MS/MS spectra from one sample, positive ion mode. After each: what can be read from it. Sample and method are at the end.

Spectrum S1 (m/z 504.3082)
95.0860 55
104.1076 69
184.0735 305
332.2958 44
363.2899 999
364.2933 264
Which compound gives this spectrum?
The ion is C25H47NO7P+. Class: Glycerophospholipids. Estimated probability 1.00. tR 6.9 min.
Peaks:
  95.0860: C7H11+
  104.1076: C5H14NO+
  184.0735: C5H15NO4P+
  332.2958: C22H38NO+
  363.2899: C23H39O3+

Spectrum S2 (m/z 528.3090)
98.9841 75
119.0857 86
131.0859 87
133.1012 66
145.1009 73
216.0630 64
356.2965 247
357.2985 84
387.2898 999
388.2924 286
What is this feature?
Level 3: LPE 22:5 | C27H46NO7P | [M+H]+. The chain is known only by its carbons and double bonds. tR 7.0 min.
Peaks:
  98.9841: H4O4P+
  119.0857: C9H11+
  131.0859: C10H11+
  133.1012: C10H13+
  145.1009: C11H13+
  216.0630: C5H15NO6P+
  356.2965: C24H38NO+
  387.2898: C25H39O3+

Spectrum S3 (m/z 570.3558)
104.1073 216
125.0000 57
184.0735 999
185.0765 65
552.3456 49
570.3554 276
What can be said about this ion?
Lipid: LPC 22:5 (C30H52NO7P, [M+H]+). Double-bond position and branching are not determined. tR 7.0 min.
Peaks:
  104.1073: C5H14NO+
  125.0000: C2H6O4P+
  184.0735: C5H15NO4P+
  552.3456: C30H51NO6P+
  570.3554: precursor

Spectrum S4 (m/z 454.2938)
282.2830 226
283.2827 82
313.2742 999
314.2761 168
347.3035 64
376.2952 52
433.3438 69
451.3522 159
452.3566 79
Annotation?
lysophosphatidylethanolamine; LPE 16:0; C21H44NO7P; [M+H]+. Branching and the place of the chain on the backbone are not determined. tR 7.0 min.
Peaks:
  313.2742: C19H37O3+

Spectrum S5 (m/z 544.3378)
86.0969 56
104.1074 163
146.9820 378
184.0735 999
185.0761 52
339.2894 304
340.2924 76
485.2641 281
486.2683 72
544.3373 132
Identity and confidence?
The ion is C26H52NNaO7P+. Estimated probability 0.95. tR 7.1 min.
Peaks:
  86.0969: C5H12N+
  104.1074: C5H14NO+
  146.9820: C2H5NaO4P+
  339.2894: C21H39O3+
  485.2641: C23H43NaO7P+

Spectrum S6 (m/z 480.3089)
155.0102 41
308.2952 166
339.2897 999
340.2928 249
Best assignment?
Lipid: LPE 18:1 (C23H46NO7P, [M+H]+). Double-bond position and branching are not determined. tR 7.1 min.
Peaks:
  155.0102: C3H8O5P+
  308.2952: C20H38NO+
  339.2897: C21H39O3+

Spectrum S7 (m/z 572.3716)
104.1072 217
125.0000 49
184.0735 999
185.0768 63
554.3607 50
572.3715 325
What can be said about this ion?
lysophosphatidylcholine; LPC 22:4; C30H54NO7P; [M+H]+. tR 7.3 min.
Peaks:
  104.1072: C5H14NO+
  125.0000: C2H6O4P+
  184.0735: C5H15NO4P+
  554.3607: C30H53NO6P+
  572.3715: precursor

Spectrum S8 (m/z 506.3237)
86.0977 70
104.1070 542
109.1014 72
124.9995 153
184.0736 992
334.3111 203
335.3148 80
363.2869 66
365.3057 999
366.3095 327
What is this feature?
The ion is C25H49NO7P+. Estimated probability 0.99. tR 7.3 min.
Peaks:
  104.1070: C5H14NO+
  109.1014: C8H13+
  124.9995: C2H6O4P+
  184.0736: C5H15NO4P+
  334.3111: C22H40NO+
  365.3057: C23H41O3+

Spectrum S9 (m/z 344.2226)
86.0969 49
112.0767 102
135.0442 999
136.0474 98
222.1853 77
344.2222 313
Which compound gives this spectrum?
Putatively Piperolein B (C21H29NO3, [M+H]+): O=C(CCCCCCC=Cc1ccc2c(c1)OCO2)N1CCCCC1. tR 7.4 min.
Peaks:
  86.0969: C5H12N+ (piece *N1CCCCC1)
  112.0767: C6H10NO+ (piece *C(=O)N1CCCCC1)
  135.0442: C8H7O2+
  222.1853: C14H24NO+ (piece *C=CCCCCCCC(=O)N1CCCCC1)
  344.2222: precursor

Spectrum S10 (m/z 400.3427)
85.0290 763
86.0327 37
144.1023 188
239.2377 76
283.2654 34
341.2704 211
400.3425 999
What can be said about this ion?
The ion is C23H46NO4+. Estimated probability 1.00. tR 7.4 min.
Peaks:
  85.0290: C4H5O2+
  144.1023: C7H14NO2+
  239.2377: C16H31O+
  341.2704: C20H37O4+
  400.3425: precursor

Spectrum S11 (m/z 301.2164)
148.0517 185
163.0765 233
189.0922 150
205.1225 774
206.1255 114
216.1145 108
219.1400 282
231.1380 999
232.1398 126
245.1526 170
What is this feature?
The ion is C20H29O2+. Estimated probability 1.00. tR 7.5 min.
Candidates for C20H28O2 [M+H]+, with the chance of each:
  C=C(C)c1cc2c(c(OC)c1O)C1(C)CCCC(C)(C)C1C2: 0.09
  COc1c(C(C)C)cc2c(c1O)C1=C(CC2)C(C)(C)CCC1 (in silico): 0.03
  not listed: 0.88
Peaks:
  148.0517: C9H8O2+•
  163.0765: C10H11O2+
  189.0922: C12H13O2+
  205.1225: C13H17O2+
  216.1145: C14H16O2+•
  231.1380: C15H19O2+

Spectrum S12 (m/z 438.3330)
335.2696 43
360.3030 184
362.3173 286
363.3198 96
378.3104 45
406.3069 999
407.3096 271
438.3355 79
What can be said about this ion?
C24H44N3O4+; most likely C24H43N3O4 as [M+H]+. No structure assigned. Class: Carboxylic acids and derivatives. Estimated probability 0.96. tR 7.5 min.
Peaks:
  335.2696: C20H35N2O2+
  362.3173: C22H40N3O+
  406.3069: C23H40N3O3+
  438.3355: precursor

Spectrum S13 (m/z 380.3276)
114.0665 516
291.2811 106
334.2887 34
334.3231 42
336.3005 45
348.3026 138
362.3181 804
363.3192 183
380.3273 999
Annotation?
C22H42N3O2+; most likely C22H41N3O2 as [M+H]+. No structure assigned. Estimated probability 0.90. tR 7.5 min.
Peaks:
  114.0665: C4H8N3O+
  334.3231: C21H40N3+
  336.3005: C20H38N3O+
  348.3026: C21H38N3O+
  362.3181: C22H40N3O+
  380.3273: precursor

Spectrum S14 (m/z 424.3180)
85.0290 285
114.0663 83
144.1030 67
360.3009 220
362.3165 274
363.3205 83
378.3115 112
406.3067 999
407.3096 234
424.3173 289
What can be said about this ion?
C23H42N3O4+; most likely C23H41N3O4 as [M+H]+. No structure assigned. Estimated probability 0.94. tR 7.5 min.
Peaks:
  85.0290: C4H5O2+
  114.0663: C4H8N3O+
  144.1030: C7H14NO2+
  360.3009: C22H38N3O+
  362.3165: C22H40N3O+
  378.3115: C22H40N3O2+
  406.3067: C23H40N3O3+
  424.3173: precursor

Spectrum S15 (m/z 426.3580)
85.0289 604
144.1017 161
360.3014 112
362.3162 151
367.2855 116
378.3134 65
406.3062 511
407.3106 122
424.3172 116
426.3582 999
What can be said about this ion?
CAR 18:1, C25H47NO4, [M+H]+; acylcarnitine by its class-specific fragments. The chain is known only by its carbons and double bonds. tR 7.6 min.
Peaks:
  85.0289: C4H5O2+
  144.1017: C7H14NO2+
  360.3014: C24H40O2+•
  367.2855: C22H39O4+
  378.3134: C24H42O3+•
  426.3582: precursor

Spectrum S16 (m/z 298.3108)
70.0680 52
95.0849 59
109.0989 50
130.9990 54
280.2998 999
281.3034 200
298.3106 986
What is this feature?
C19H40NO+; most likely C19H39NO as [M+H]+. No structure assigned. Estimated probability 0.97. tR 7.6 min.
Peaks:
  95.0849: C7H11+
  280.2998: C19H38N+
  298.3106: precursor

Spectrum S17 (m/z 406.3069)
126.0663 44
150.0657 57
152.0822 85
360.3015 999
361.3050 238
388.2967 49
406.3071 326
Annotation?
The ion is C23H40N3O3+. Estimated probability 0.99. tR 7.6 min.
Peaks:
  126.0663: C5H8N3O+
  150.0657: C7H8N3O+
  152.0822: C7H10N3O+
  360.3015: C22H38N3O+
  388.2967: C23H38N3O2+
  406.3071: precursor

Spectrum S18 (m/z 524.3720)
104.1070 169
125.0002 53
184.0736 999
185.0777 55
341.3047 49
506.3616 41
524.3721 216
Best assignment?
[M+H]+ of LPC 18:0, C26H54NO7P (rule-based lipid annotation). Branching and the place of the chain on the backbone are not determined. tR 7.7 min.
Peaks:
  104.1070: C5H14NO+
  125.0002: C2H6O4P+
  184.0736: C5H15NO4P+
  341.3047: C21H41O3+
  506.3616: C26H53NO6P+
  524.3721: precursor

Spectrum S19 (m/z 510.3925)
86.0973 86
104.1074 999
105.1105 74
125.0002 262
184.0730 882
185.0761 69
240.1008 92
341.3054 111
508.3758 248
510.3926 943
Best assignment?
[M+H]+ of C26H56NO6P. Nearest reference: LPC O-18:0; the fit is partial. Branching and the place of the chain on the backbone are not determined. tR 7.8 min.
Peaks:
  104.1074: C5H14NO+
  125.0002: C2H6O4P+
  184.0730: C5H15NO4P+
  240.1008: C8H19NO5P+
  510.3926: precursor

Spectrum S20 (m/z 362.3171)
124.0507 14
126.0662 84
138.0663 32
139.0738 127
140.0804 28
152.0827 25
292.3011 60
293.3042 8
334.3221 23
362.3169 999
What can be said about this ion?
Formula only (level 4): ion C22H40N3O+; adduct uncertain. tR 8.0 min.
Peaks:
  124.0507: C5H6N3O+
  126.0662: C5H8N3O+
  138.0663: C6H8N3O+
  139.0738: C6H9N3O+•
  152.0827: C7H10N3O+
  292.3011: C20H38N+
  334.3221: C21H40N3+
  362.3169: precursor

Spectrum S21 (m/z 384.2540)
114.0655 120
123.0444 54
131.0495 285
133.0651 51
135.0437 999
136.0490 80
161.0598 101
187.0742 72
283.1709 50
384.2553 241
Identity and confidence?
guineensine, C24H33NO3, [M+H]+, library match (level 2). SMILES C1Oc2ccc(C=CCCCCCCC=CC=CC(=O)NCC(C)C)cc2O1 The spectrum does not place double bonds or branches. tR 8.0 min.
Peaks:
  123.0444: C7H7O2+
  131.0495: C9H7O+
  133.0651: C9H9O+
  135.0437: C8H7O2+
  161.0598: C10H9O2+
  384.2553: precursor

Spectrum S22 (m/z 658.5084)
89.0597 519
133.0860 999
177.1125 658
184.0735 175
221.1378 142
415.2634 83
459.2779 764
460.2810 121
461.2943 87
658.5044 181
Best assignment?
C33H72NO11+; most likely C33H68O11 as [M+NH4]+. No structure assigned. Estimated probability 0.91. tR 8.1 min.
Candidates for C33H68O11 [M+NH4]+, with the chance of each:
  CCCCCCCCCCCC(C)OCCOCCOCCOCCOCCOCCOCCOCCOCCOCCO: 0.13
  C13-Alcohol-10-ethoxylate, CCCCCCCCCCCCCOCCOCCOCCOCCOCCOCCOCCOCCOCCOCCO: 0.11
  not listed: 0.76
Peaks:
  89.0597: C4H9O2+
  133.0860: C6H13O3+
  177.1125: C8H17O4+
  184.0735: C9H12O4+•
  221.1378: C10H21O5+
  658.5044: precursor

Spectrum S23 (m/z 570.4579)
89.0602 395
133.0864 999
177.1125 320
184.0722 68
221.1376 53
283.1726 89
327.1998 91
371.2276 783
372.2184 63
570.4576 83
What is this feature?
C29H64NO9+; most likely C29H60O9 as [M+NH4]+. No structure assigned. Estimated probability 0.93. tR 8.1 min.
Candidates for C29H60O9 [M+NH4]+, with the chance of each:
  CCCCCCCCCCCC(C)OCCOCCOCCOCCOCCOCCOCCOCCO: 0.23
  CCCCCCCCCCCCCOCCOCCOCCOCCOCCOCCOCCOCCO: 0.06
  CCCCCCC(CCCCCC)OCCOCCOCCOCCOCCOCCOCCOCCO (in silico): 0.03
  not listed: 0.68
Peaks:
  89.0602: C4H9O2+
  133.0864: C6H13O3+
  177.1125: C8H17O4+
  371.2276: C16H35O9+
  570.4576: precursor

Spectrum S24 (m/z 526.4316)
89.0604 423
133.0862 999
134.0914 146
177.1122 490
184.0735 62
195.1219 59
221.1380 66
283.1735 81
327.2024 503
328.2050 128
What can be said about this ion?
C27H60NO8+; most likely C27H56O8 as [M+NH4]+. No structure assigned. Class: Organooxygen compounds. Estimated probability 0.96. tR 8.1 min.
Candidates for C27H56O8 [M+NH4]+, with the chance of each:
  CCCCCCCCCCCCCOCCOCCOCCOCCOCCOCCOCCO: 0.19
  CCCCCCCCCCCC(C)OCCOCCOCCOCCOCCOCCOCCO (in silico): 0.10
  not listed: 0.71
Peaks:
  327.2024: C14H31O8+

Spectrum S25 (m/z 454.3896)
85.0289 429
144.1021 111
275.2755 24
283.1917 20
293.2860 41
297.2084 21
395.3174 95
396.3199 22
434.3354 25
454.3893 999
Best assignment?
Fragments are those of a acylcarnitine. Mass fits CAR 20:1, C27H51NO4, as [M+H]+. Double-bond position and branching are not determined. tR 8.2 min.
Peaks:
  85.0289: C4H5O2+
  144.1021: C7H14NO2+
  283.1917: C16H27O4+
  395.3174: C24H43O4+
  454.3893: precursor

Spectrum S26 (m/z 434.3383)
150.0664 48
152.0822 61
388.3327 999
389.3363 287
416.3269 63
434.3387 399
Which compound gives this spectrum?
The ion is C25H44N3O3+. Estimated probability 0.99. tR 8.4 min.
Peaks:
  150.0664: C7H8N3O+
  152.0822: C7H10N3O+
  388.3327: C24H42N3O+
  416.3269: C25H42N3O2+
  434.3387: precursor

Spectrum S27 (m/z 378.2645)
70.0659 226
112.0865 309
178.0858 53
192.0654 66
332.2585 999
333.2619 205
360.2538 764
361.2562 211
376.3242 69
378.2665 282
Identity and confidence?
C22H36NO4+; most likely C22H35NO4 as [M+H]+. No structure assigned. Estimated probability 0.92. tR 8.6 min.
Peaks:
  70.0659: C4H8N+
  178.0858: C10H12NO2+
  192.0654: C10H10NO3+
  332.2585: C21H34NO2+
  360.2538: C22H34NO3+
  378.2665: precursor

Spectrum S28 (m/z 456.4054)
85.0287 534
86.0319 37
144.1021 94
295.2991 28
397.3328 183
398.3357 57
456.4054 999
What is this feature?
acylcarnitine; CAR 20:0; C27H53NO4; [M+H]+. Branching and the place of the chain on the backbone are not determined. tR 8.7 min.
Peaks:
  85.0287: C4H5O2+
  144.1021: C7H14NO2+
  295.2991: C20H39O+
  397.3328: C24H45O4+
  456.4054: precursor

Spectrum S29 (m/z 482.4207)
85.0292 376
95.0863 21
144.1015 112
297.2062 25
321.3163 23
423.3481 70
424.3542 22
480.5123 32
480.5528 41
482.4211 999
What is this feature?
[M+H]+ of CAR 22:1, C29H55NO4 (rule-based lipid annotation). Double-bond position and branching are not determined. tR 8.8 min.
Peaks:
  85.0292: C4H5O2+
  95.0863: C7H11+
  144.1015: C7H14NO2+
  297.2062: C17H29O4+
  321.3163: C22H41O+
  423.3481: C26H47O4+
  482.4211: precursor

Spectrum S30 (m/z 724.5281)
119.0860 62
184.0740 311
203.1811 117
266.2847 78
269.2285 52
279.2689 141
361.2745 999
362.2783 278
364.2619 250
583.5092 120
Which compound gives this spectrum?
The ion is C41H75NO7P+. Estimated probability 1.00. tR 9.4 min.
Peaks:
  119.0860: C9H11+
  184.0740: C5H15NO4P+
  266.2847: C18H36N+
  279.2689: C19H35O+
  361.2745: C23H37O3+
  364.2619: C18H39NO4P+
  583.5092: C39H67O3+

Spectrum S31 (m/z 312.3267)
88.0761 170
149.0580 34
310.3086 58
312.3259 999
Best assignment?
The ion is C20H42NO+. Estimated probability 0.99. tR 9.4 min.
Candidates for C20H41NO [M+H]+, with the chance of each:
  4-hexadecylmorpholine, CCCCCCCCCCCCCCCCN1CCOCC1: 0.14
  not listed: 0.86
Peaks:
  88.0761: C4H10NO+
  312.3259: precursor

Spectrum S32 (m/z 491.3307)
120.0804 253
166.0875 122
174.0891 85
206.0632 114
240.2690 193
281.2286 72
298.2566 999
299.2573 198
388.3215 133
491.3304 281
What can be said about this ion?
C28H47N2O3S+; most likely C28H46N2O3S as [M+H]+. No structure assigned. Estimated probability 0.99. tR 9.4 min.
Candidates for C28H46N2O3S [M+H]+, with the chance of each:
  CCCCCCCCCCCCCCCC1NC(C(=O)NC(Cc2ccccc2)C(=O)O)CS1 (in silico): 0.19
  not listed: 0.81
Peaks:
  120.0804: C8H10N+
  166.0875: C9H12NO2+
  206.0632: C11H12NOS+
  240.2690: C16H34N+
  298.2566: C18H36NS+
  388.3215: C25H42NO2+
  491.3304: precursor

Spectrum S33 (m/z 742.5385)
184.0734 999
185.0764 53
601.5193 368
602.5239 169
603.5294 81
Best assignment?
The ion is C41H77NO8P+. Estimated probability 0.99. tR 9.4 min.
Peaks:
  184.0734: C5H15NO4P+
  601.5193: C39H69O4+

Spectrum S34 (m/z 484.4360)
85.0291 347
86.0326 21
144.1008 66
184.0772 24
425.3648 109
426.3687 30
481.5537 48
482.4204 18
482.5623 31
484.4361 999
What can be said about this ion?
CAR 22:0, C29H57NO4, [M+H]+; acylcarnitine by its class-specific fragments. Branching and the place of the chain on the backbone are not determined. tR 9.5 min.
Peaks:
  85.0291: C4H5O2+
  484.4361: precursor

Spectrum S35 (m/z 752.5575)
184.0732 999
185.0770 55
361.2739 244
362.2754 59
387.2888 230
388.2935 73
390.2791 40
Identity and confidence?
The ion is C43H79NO7P+. Estimated probability 0.99. tR 9.5 min.
Peaks:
  184.0732: C5H15NO4P+
  361.2739: C23H37O3+
  387.2888: C25H39O3+
  390.2791: C27H36NO+

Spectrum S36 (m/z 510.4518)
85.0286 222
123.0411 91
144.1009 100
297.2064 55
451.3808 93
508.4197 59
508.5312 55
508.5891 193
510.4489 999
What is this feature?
CAR 24:1, C31H59NO4, [M+H]+; acylcarnitine by its class-specific fragments. Double-bond position and branching are not determined. tR 9.6 min.
Peaks:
  85.0286: C4H5O2+
  297.2064: C17H29O4+
  510.4489: precursor

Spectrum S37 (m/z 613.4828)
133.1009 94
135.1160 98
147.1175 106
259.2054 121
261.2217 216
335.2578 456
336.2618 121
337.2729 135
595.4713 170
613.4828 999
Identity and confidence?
C39H65O5+; most likely C39H64O5 as [M+H]+. No structure assigned. Estimated probability 0.94. tR 9.6 min.
Peaks:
  133.1009: C10H13+
  135.1160: C10H15+
  147.1175: C11H15+
  259.2054: C18H27O+
  261.2217: C18H29O+
  335.2578: C21H35O3+
  595.4713: C39H63O4+
  613.4828: precursor

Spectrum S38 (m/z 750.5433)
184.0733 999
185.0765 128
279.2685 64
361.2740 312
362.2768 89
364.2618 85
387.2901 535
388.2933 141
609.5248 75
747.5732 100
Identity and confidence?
The ion is C43H77NO7P+. Estimated probability 0.95. tR 9.7 min.
Peaks:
  184.0733: C5H15NO4P+
  279.2685: C19H35O+
  361.2740: C23H37O3+
  364.2618: C18H39NO4P+
  387.2901: C25H39O3+
  609.5248: C41H69O3+

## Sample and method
Source given for the study: food metagenome
Acquired on: maXis
Preparation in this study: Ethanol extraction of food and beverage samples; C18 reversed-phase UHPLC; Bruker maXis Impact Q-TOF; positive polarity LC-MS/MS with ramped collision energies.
Extract: ethanol
Material: food and beverage
Method: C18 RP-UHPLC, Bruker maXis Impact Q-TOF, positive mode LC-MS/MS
Title: Global Foodomics dataset 3500
